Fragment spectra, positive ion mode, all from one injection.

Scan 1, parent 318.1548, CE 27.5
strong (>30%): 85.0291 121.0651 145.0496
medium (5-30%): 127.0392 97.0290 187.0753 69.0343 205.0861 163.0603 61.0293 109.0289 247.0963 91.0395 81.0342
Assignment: [M+NH4]+ of Salidroside (C14H20O7); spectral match. OCC1OC(OCCc2ccc(O)cc2)C(O)C(O)C1O Alternative with the same formula: 2-[4-(2-hydroxyethyl)phenoxy]-6-(hydroxymethyl)oxane-3,4,5-triol (OCCc1ccc(OC2OC(CO)C(O)C(O)C2O)cc1).
Peaks:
m/z 61.0293 C2H5O2+
m/z 69.0343 C4H5O+
m/z 81.0342 C5H5O+
m/z 85.0291 C4H5O2+
m/z 91.0395 C3H7O3+
m/z 97.0290 C5H5O2+
m/z 109.0289 C6H5O2+
m/z 121.0651 C8H9O+
m/z 127.0392 C6H7O3+
m/z 145.0496 C6H9O4+
m/z 163.0603 C6H11O5+
m/z 187.0753 C12H11O2+
m/z 205.0861 C12H13O3+
m/z 247.0963 C14H15O4+ (loss of H9NO3)

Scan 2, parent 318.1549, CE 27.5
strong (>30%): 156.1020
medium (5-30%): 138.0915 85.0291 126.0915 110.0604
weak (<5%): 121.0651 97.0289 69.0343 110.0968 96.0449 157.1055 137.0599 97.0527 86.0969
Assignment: Ion C14H24NO7+, likely [M+H]+ of C14H23NO7; structure open. Estimated probability 0.98.
Peaks:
m/z 69.0343 C4H5O+
m/z 85.0291 C4H5O2+
m/z 97.0289 C5H5O2+
m/z 110.0604 C6H8NO+
m/z 121.0651 C8H9O+
m/z 126.0915 C7H12NO+
m/z 138.0915 C8H12NO+
m/z 156.1020 C8H14NO2+

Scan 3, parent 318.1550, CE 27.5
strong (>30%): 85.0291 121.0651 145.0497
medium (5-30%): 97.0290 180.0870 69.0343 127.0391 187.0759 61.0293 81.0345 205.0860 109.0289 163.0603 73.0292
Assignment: The ion is C14H24NO7+. Class: Organooxygen compounds. Estimated probability 1.00.
Peaks:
m/z 61.0293 C2H5O2+
m/z 69.0343 C4H5O+
m/z 73.0292 C3H5O2+
m/z 81.0345 C5H5O+
m/z 85.0291 C4H5O2+
m/z 97.0290 C5H5O2+
m/z 109.0289 C6H5O2+
m/z 121.0651 C8H9O+
m/z 127.0391 C6H7O3+
m/z 145.0497 C6H9O4+
m/z 163.0603 C6H11O5+
m/z 180.0870 C6H14NO5+
m/z 187.0759 C12H11O2+
m/z 205.0860 C12H13O3+

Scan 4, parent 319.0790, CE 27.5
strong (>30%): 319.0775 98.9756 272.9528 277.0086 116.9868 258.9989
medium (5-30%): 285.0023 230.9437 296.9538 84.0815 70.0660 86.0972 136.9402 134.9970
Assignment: No confident match or formula.

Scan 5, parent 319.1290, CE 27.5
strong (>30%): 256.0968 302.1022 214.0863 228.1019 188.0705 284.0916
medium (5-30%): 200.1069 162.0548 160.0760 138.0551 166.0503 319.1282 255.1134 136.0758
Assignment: The ion is C16H19N2O5+. Estimated probability 0.98.
Peaks:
m/z 136.0758 C8H10NO+
m/z 138.0551 C7H8NO2+
m/z 160.0760 C10H10NO+
m/z 162.0548 C9H8NO2+
m/z 166.0503 C8H8NO3+
m/z 188.0705 C11H10NO2+
m/z 200.1069 C13H14NO+
m/z 214.0863 C13H12NO2+
m/z 228.1019 C14H14NO2+ (loss of C2H5NO3)
m/z 255.1134 C15H15N2O2+ (loss of CH2O2 + H2O)
m/z 256.0968 C15H14NO3+ (loss of CH5NO2)
m/z 284.0916 C16H14NO4+ (loss of H2O + NH3)
m/z 302.1022 C16H16NO5+ (loss of NH3)
m/z 319.1282 C16H19N2O5+ (precursor)

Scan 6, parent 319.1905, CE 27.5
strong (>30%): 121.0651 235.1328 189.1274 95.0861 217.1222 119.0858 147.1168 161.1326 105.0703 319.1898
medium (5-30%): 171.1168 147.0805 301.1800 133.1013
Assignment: The ion is C19H27O4+. Estimated probability 0.99.
Peaks:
m/z 95.0861 C7H11+
m/z 105.0703 C8H9+
m/z 119.0858 C9H11+
m/z 121.0651 C8H9O+
m/z 133.1013 C10H13+
m/z 147.0805 C10H11O+
m/z 147.1168 C11H15+
m/z 161.1326 C12H17+
m/z 171.1168 C13H15+
m/z 189.1274 C13H17O+
m/z 217.1222 C14H17O2+
m/z 235.1328 C14H19O3+ (loss of C5H8O)
m/z 301.1800 C19H25O3+ (loss of H2O)
m/z 319.1898 C19H27O4+ (precursor)

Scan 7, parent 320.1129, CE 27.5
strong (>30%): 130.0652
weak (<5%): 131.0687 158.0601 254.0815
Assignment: The ion is C16H18NO6+. Estimated probability 0.96.
Peaks:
m/z 130.0652 C9H8N+

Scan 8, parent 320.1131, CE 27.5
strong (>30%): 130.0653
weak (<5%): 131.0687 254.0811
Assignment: The ion is C16H18NO6+. Estimated probability 0.96.
Peaks:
m/z 130.0653 C9H8N+

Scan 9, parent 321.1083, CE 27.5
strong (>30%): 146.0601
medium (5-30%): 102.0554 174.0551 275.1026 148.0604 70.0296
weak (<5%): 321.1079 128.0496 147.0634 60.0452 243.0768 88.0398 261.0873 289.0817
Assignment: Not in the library, but it fragments like Indole-3-acetyl-L-glutamic acid (O=C(O)CCC(NC(=O)Cc1c[nH]c2ccccc12)C(=O)O) offset by +15.9949 = +O. 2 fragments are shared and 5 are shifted. Likely C15H16N2O6, observed as [M+H]+. Treat the relationship as a lead only. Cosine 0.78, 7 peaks.
Peaks:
m/z 102.0554 C4H8NO2+
m/z 146.0601 C9H8NO+
m/z 148.0604 C5H10NO4+
m/z 174.0551 C10H8NO2+
m/z 275.1026 C14H15N2O4+ (loss of CH2O2)
m/z 321.1079 C15H17N2O6+ (precursor)

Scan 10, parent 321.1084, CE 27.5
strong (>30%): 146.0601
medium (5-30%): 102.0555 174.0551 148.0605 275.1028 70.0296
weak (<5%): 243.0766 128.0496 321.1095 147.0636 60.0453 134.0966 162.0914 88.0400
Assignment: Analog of Indole-3-acetyl-L-glutamic acid (O=C(O)CCC(NC(=O)Cc1c[nH]c2ccccc12)C(=O)O); mass difference +15.9949, +O. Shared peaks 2, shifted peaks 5. So [M+H]+ of C15H16N2O6. The scaffold is a hypothesis. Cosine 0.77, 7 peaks.
Peaks:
m/z 102.0555 C4H8NO2+
m/z 146.0601 C9H8NO+
m/z 148.0605 C5H10NO4+
m/z 174.0551 C10H8NO2+
m/z 275.1028 C14H15N2O4+ (loss of CH2O2)
m/z 321.1095 C15H17N2O6+ (precursor)

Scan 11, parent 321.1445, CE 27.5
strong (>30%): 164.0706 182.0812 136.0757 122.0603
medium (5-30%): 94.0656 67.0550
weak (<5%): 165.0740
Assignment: The ion is C16H21N2O5+. Estimated probability 0.98.
Peaks:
m/z 67.0550 C5H7+
m/z 94.0656 C6H8N+
m/z 122.0603 C7H8NO+
m/z 136.0757 C8H10NO+
m/z 164.0706 C9H10NO2+
m/z 182.0812 C9H12NO3+

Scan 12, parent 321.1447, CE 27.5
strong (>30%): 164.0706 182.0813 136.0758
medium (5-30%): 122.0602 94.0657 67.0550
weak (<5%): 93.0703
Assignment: The ion is C16H21N2O5+. Estimated probability 0.98.
Peaks:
m/z 67.0550 C5H7+
m/z 94.0657 C6H8N+
m/z 122.0602 C7H8NO+
m/z 136.0758 C8H10NO+
m/z 164.0706 C9H10NO2+
m/z 182.0813 C9H12NO3+

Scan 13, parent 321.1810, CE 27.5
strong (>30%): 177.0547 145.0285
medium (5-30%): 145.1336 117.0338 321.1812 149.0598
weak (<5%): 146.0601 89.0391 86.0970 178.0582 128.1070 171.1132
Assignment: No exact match. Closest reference: Feruloylputrescine, COc1cc(C=CC(=O)NCCCCN)ccc1O ([M+H]+ 265.1547), shifted by +56.0262 (+C3H4O). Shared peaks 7, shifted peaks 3. So [M+H]+ of C17H24N2O4. Treat the relationship as a lead only. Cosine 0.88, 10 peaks.
Peaks:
m/z 89.0391 C7H5+
m/z 117.0338 C8H5O+
m/z 128.1070 C7H14NO+
m/z 145.0285 C9H5O2+
m/z 145.1336 C7H17N2O+
m/z 149.0598 C9H9O2+
m/z 171.1132 C8H15N2O2+
m/z 177.0547 C10H9O3+
m/z 321.1812 C17H25N2O4+ (precursor)

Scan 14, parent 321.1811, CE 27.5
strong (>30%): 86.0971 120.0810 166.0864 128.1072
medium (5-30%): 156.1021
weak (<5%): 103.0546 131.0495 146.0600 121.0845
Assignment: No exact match. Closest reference: Valylphenylalanine, CC(C)C(N)C(=O)NC(Cc1ccccc1)C(=O)O ([M+H]+ 265.1547), shifted by +56.0262 (+C3H4O). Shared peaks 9, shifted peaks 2. Ion C17H25N2O4+, neutral C17H24N2O4. The link is tentative.
Peaks:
m/z 103.0546 C8H7+
m/z 120.0810 C8H10N+
m/z 128.1072 C7H14NO+
m/z 131.0495 C9H7O+
m/z 146.0600 C9H8NO+
m/z 166.0864 C9H12NO2+

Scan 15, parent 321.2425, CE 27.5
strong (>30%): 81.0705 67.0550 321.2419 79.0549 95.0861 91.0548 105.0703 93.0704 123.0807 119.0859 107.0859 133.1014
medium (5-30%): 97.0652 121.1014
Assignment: The ion is C20H33O3+. Estimated probability 1.00.
Peaks:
m/z 67.0550 C5H7+
m/z 79.0549 C6H7+
m/z 81.0705 C6H9+
m/z 91.0548 C7H7+
m/z 93.0704 C7H9+
m/z 95.0861 C7H11+
m/z 97.0652 C6H9O+
m/z 105.0703 C8H9+
m/z 107.0859 C8H11+
m/z 119.0859 C9H11+
m/z 121.1014 C9H13+
m/z 123.0807 C8H11O+
m/z 133.1014 C10H13+
m/z 321.2419 C20H33O3+ (precursor)

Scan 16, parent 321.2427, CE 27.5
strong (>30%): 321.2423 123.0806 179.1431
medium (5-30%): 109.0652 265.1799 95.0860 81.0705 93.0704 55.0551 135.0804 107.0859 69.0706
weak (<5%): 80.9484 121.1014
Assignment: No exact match. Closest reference: FA 18:3;O ([M+H-H2O]+ 277.2162), shifted by +44.0262 (+C2H4O). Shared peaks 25, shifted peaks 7. That gives C20H33O3+. The formula is firmer than the structure.
Peaks:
m/z 55.0551 C4H7+
m/z 69.0706 C5H9+
m/z 81.0705 C6H9+
m/z 93.0704 C7H9+
m/z 95.0860 C7H11+
m/z 107.0859 C8H11+
m/z 109.0652 C7H9O+
m/z 121.1014 C9H13+
m/z 123.0806 C8H11O+
m/z 135.0804 C9H11O+
m/z 179.1431 C12H19O+
m/z 265.1799 C16H25O3+ (loss of C4H8)
m/z 321.2423 C20H33O3+ (precursor)

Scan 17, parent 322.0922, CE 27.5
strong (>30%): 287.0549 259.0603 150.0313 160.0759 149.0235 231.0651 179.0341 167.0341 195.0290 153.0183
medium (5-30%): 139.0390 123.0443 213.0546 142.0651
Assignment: The ion is C15H16NO7+. Estimated probability 1.00.
Peaks:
m/z 123.0443 C7H7O2+
m/z 139.0390 C7H7O3+
m/z 149.0235 C8H5O3+
m/z 150.0313 C8H6O3+•
m/z 153.0183 C7H5O4+
m/z 160.0759 C10H10NO+
m/z 167.0341 C8H7O4+
m/z 179.0341 C9H7O4+
m/z 195.0290 C9H7O5+
m/z 213.0546 C13H9O3+
m/z 231.0651 C13H11O4+ (loss of C2H5NO3)
m/z 259.0603 C14H11O5+ (loss of CH5NO2)
m/z 287.0549 C15H11O6+ (loss of H2O + NH3)

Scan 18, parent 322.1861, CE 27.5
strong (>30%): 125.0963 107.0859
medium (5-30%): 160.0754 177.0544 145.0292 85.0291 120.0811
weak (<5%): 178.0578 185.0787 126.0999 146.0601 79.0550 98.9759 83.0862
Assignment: Ion C14H28NO7+, likely [M+NH4]+ of C14H24O7; structure open. Estimated probability 0.96.
Peaks:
m/z 85.0291 C4H5O2+
m/z 107.0859 C8H11+
m/z 125.0963 C8H13O+
m/z 145.0292 C9H5O2+
m/z 160.0754 C10H10NO+
m/z 177.0544 C10H9O3+

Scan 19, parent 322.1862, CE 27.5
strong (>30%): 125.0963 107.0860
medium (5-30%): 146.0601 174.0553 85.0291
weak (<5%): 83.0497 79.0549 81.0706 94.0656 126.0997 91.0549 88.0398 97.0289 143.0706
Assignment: Ion C14H28NO7+, likely [M+NH4]+ of C14H24O7; structure open. Estimated probability 0.97.
Peaks:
m/z 83.0497 C5H7O+
m/z 85.0291 C4H5O2+
m/z 107.0860 C8H11+
m/z 125.0963 C8H13O+
m/z 174.0553 C10H8NO2+

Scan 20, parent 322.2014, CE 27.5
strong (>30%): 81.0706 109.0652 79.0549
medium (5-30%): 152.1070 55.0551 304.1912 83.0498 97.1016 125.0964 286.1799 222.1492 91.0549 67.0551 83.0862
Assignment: The ion is C18H28NO4+. Estimated probability 1.00.
Peaks:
m/z 55.0551 C4H7+
m/z 67.0551 C5H7+
m/z 79.0549 C6H7+
m/z 81.0706 C6H9+
m/z 83.0498 C5H7O+
m/z 83.0862 C6H11+
m/z 91.0549 C7H7+
m/z 97.1016 C7H13+
m/z 109.0652 C7H9O+
m/z 125.0964 C8H13O+
m/z 152.1070 C9H14NO+
m/z 222.1492 C13H20NO2+
m/z 286.1799 C18H24NO2+ (loss of 2 H2O)
m/z 304.1912 C18H26NO3+ (loss of H2O)

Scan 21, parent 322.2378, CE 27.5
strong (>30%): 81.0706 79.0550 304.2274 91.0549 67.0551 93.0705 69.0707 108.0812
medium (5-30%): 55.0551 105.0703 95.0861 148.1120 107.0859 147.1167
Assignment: The ion is C19H32NO3+. Estimated probability 1.00.
Peaks:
m/z 55.0551 C4H7+
m/z 67.0551 C5H7+
m/z 69.0707 C5H9+
m/z 79.0550 C6H7+
m/z 81.0706 C6H9+
m/z 91.0549 C7H7+
m/z 93.0705 C7H9+
m/z 95.0861 C7H11+
m/z 105.0703 C8H9+
m/z 107.0859 C8H11+
m/z 108.0812 C7H10N+
m/z 147.1167 C11H15+
m/z 148.1120 C10H14N+
m/z 304.2274 C19H30NO2+ (loss of H2O)

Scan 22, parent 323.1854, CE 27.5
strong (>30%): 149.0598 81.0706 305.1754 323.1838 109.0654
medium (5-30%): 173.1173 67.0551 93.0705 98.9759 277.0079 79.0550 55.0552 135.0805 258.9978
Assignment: The ion is C18H27O5+. Estimated probability 0.98.
Peaks:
m/z 55.0552 C4H7+
m/z 67.0551 C5H7+
m/z 79.0550 C6H7+
m/z 81.0706 C6H9+
m/z 93.0705 C7H9+
m/z 109.0654 C7H9O+
m/z 135.0805 C9H11O+
m/z 149.0598 C9H9O2+
m/z 173.1173 C9H17O3+
m/z 305.1754 C18H25O4+ (loss of H2O)
m/z 323.1838 C18H27O5+ (precursor)

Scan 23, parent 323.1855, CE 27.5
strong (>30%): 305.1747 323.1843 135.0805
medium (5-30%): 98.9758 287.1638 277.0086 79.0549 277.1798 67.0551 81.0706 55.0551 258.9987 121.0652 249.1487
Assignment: Ion C18H27O5+, likely [M+H]+ of C18H26O5; structure open. Estimated probability 0.84.
Peaks:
m/z 55.0551 C4H7+
m/z 67.0551 C5H7+
m/z 79.0549 C6H7+
m/z 81.0706 C6H9+
m/z 121.0652 C8H9O+
m/z 135.0805 C9H11O+
m/z 249.1487 C15H21O3+ (loss of C3H6O2)
m/z 277.1798 C17H25O3+ (loss of CH2O2)
m/z 287.1638 C18H23O3+ (loss of 2 H2O)
m/z 305.1747 C18H25O4+ (loss of H2O)
m/z 323.1843 C18H27O5+ (precursor)

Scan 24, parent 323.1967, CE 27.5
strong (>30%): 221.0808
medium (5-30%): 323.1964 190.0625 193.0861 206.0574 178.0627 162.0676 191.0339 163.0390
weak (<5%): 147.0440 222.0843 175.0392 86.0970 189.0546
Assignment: Ion C17H27N2O4+, likely [M+H]+ of C17H26N2O4; structure open. Class: Cinnamic acids and derivatives. Estimated probability 0.93.
Peaks:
m/z 147.0440 C9H7O2+
m/z 163.0390 C9H7O3+
m/z 190.0625 C11H10O3+•
m/z 193.0861 C11H13O3+
m/z 221.0808 C12H13O4+
m/z 323.1964 C17H27N2O4+ (precursor)
Chance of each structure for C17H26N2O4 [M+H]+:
23% COc1cc(C=CC(=O)NCCCCCN)cc(OC)c1OC (in silico)
77% none of these

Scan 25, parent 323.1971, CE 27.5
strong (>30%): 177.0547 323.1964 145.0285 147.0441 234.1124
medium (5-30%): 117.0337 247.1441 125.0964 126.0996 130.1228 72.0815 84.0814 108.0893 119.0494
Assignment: Ion C17H27N2O4+, likely [M+H]+ of C17H26N2O4; structure open. Estimated probability 0.91.
Peaks:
m/z 72.0815 C4H10N+
m/z 84.0814 C5H10N+
m/z 117.0337 C8H5O+
m/z 119.0494 C8H7O+
m/z 125.0964 C8H13O+
m/z 130.1228 C7H16NO+
m/z 145.0285 C9H5O2+
m/z 147.0441 C9H7O2+
m/z 177.0547 C10H9O3+
m/z 234.1124 C13H16NO3+ (loss of C4H11NO)
m/z 247.1441 C14H19N2O2+ (loss of C3H8O2)
m/z 323.1964 C17H27N2O4+ (precursor)
Chance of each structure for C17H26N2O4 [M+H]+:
17% COc1cc(C=CC(=O)NCCCCNCCCO)ccc1O (in silico)
83% none of these

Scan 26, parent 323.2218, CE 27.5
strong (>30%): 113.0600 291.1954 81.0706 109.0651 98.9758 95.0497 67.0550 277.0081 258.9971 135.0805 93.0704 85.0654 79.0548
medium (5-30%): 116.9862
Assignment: The ion is C19H31O4+. Estimated probability 0.99.
Peaks:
m/z 67.0550 C5H7+
m/z 79.0548 C6H7+
m/z 81.0706 C6H9+
m/z 85.0654 C5H9O+
m/z 93.0704 C7H9+
m/z 95.0497 C6H7O+
m/z 109.0651 C7H9O+
m/z 113.0600 C6H9O2+
m/z 135.0805 C9H11O+
m/z 291.1954 C18H27O3+ (loss of CH4O)

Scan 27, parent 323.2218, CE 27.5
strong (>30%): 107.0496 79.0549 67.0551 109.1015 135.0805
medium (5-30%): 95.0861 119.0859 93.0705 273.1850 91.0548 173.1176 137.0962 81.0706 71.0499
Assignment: The ion is C19H31O4+. Estimated probability 1.00.
Peaks:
m/z 67.0551 C5H7+
m/z 71.0499 C4H7O+
m/z 79.0549 C6H7+
m/z 81.0706 C6H9+
m/z 91.0548 C7H7+
m/z 93.0705 C7H9+
m/z 95.0861 C7H11+
m/z 107.0496 C7H7O+
m/z 109.1015 C8H13+
m/z 119.0859 C9H11+
m/z 135.0805 C9H11O+
m/z 137.0962 C9H13O+
m/z 173.1176 C9H17O3+
m/z 273.1850 C18H25O2+ (loss of CH6O2)

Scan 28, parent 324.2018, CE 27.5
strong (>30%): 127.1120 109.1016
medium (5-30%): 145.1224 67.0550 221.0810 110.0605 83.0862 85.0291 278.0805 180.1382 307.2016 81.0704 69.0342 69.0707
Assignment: Ion C14H30NO7+, likely [M+NH4]+ of C14H26O7; structure open. Class: Fatty Acyls. Estimated probability 0.95.
Peaks:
m/z 67.0550 C5H7+
m/z 69.0342 C4H5O+
m/z 69.0707 C5H9+
m/z 81.0704 C6H9+
m/z 83.0862 C6H11+
m/z 85.0291 C4H5O2+
m/z 109.1016 C8H13+
m/z 127.1120 C8H15O+
m/z 145.1224 C8H17O2+
m/z 180.1382 C11H18NO+
Chance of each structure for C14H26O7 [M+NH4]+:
9% CC(=O)CCCCC(C)OC1OC(CO)C(O)C(O)C1O (in silico)
5% CC(=O)CCCCCCOC1OC(CO)C(O)C(O)C1O (in silico)
3% CC(=O)C(C)CCCCOC1OC(CO)C(O)C(O)C1O
83% none of these

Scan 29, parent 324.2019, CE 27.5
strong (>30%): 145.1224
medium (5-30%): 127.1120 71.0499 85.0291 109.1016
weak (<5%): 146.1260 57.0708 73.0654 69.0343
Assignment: Ion C14H30NO7+, likely [M+NH4]+ of C14H26O7; structure open. Estimated probability 0.99.
Peaks:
m/z 71.0499 C4H7O+
m/z 85.0291 C4H5O2+
m/z 109.1016 C8H13+
m/z 127.1120 C8H15O+
m/z 145.1224 C8H17O2+
Chance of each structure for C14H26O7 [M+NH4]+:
24% CC(C)C(=O)CCCCOC1OC(CO)C(O)C(O)C1O
4% CCCC(=O)CCCCOC1OC(CO)C(O)C(O)C1O
72% none of these

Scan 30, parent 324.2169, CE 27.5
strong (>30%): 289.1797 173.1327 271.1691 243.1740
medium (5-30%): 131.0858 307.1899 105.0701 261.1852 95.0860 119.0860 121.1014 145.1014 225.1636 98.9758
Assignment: Ion C18H30NO4+, likely [M+NH4]+ of C18H26O4; structure open. Estimated probability 0.98.
Peaks:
m/z 95.0860 C7H11+
m/z 105.0701 C8H9+
m/z 119.0860 C9H11+
m/z 121.1014 C9H13+
m/z 131.0858 C10H11+
m/z 145.1014 C11H13+
m/z 173.1327 C13H17+
m/z 225.1636 C17H21+ (loss of CH9NO4)
m/z 243.1740 C17H23O+ (loss of CH7NO3)
m/z 261.1852 C17H25O2+ (loss of CH5NO2)
m/z 271.1691 C18H23O2+ (loss of 2 H2O + NH3)
m/z 289.1797 C18H25O3+ (loss of H2O + NH3)
m/z 307.1899 C18H27O4+ (loss of NH3)
Chance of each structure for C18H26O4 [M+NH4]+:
7% CC1(CCC(=O)O)C(=O)CCC2C1CCC1(C)C(=O)CCC21
4% CC12CCC3C(CCC4(O)OC(=O)CCC34C)C1CCC2=O
89% none of these

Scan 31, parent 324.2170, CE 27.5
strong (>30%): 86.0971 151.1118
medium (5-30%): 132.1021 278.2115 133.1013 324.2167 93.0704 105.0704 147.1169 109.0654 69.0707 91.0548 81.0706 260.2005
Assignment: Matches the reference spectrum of JA-L-Ile. Formula C18H29NO4, ion [M+H]+, structure CCC=CCC1C(=O)CCC1CC(=O)NC(C(=O)O)C(C)CC. Regioisomers cannot be ruled out by MS2.
Peaks:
m/z 69.0707 C5H9+
m/z 81.0706 C6H9+
m/z 86.0971 C5H12N+
m/z 91.0548 C7H7+
m/z 93.0704 C7H9+
m/z 105.0704 C8H9+
m/z 109.0654 C7H9O+
m/z 132.1021 C6H14NO2+
m/z 133.1013 C10H13+
m/z 147.1169 C11H15+
m/z 151.1118 C10H15O+
m/z 260.2005 C17H26NO+ (loss of CH2O2 + H2O)
m/z 278.2115 C17H28NO2+ (loss of CH2O2)
m/z 324.2167 C18H30NO4+ (precursor)

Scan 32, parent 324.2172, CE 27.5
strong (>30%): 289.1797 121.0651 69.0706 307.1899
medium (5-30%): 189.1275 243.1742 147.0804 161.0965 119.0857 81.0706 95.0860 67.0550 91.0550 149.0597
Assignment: Ion C18H30NO4+, likely [M+NH4]+ of C18H26O4; structure open. Estimated probability 0.92.
Peaks:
m/z 67.0550 C5H7+
m/z 69.0706 C5H9+
m/z 81.0706 C6H9+
m/z 91.0550 C7H7+
m/z 95.0860 C7H11+
m/z 119.0857 C9H11+
m/z 121.0651 C8H9O+
m/z 147.0804 C10H11O+
m/z 149.0597 C9H9O2+
m/z 161.0965 C11H13O+
m/z 189.1275 C13H17O+
m/z 243.1742 C17H23O+ (loss of CH7NO3)
m/z 289.1797 C18H25O3+ (loss of H2O + NH3)
m/z 307.1899 C18H27O4+ (loss of NH3)

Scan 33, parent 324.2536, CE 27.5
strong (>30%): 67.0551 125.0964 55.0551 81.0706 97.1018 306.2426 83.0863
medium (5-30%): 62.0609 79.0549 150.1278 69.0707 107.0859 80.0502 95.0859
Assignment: The ion is C19H34NO3+. Estimated probability 1.00.
Peaks:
m/z 55.0551 C4H7+
m/z 62.0609 C2H8NO+
m/z 67.0551 C5H7+
m/z 69.0707 C5H9+
m/z 79.0549 C6H7+
m/z 80.0502 C5H6N+
m/z 81.0706 C6H9+
m/z 83.0863 C6H11+
m/z 95.0859 C7H11+
m/z 97.1018 C7H13+
m/z 107.0859 C8H11+
m/z 125.0964 C8H13O+
m/z 150.1278 C10H16N+
m/z 306.2426 C19H32NO2+ (loss of H2O)

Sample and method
Organism listed for the study: Sagittaria trifolia
Instrument: Q Exactive
Project: Reference metabolome of Sagittaria trifolia, several tissues, redundant spectra removed
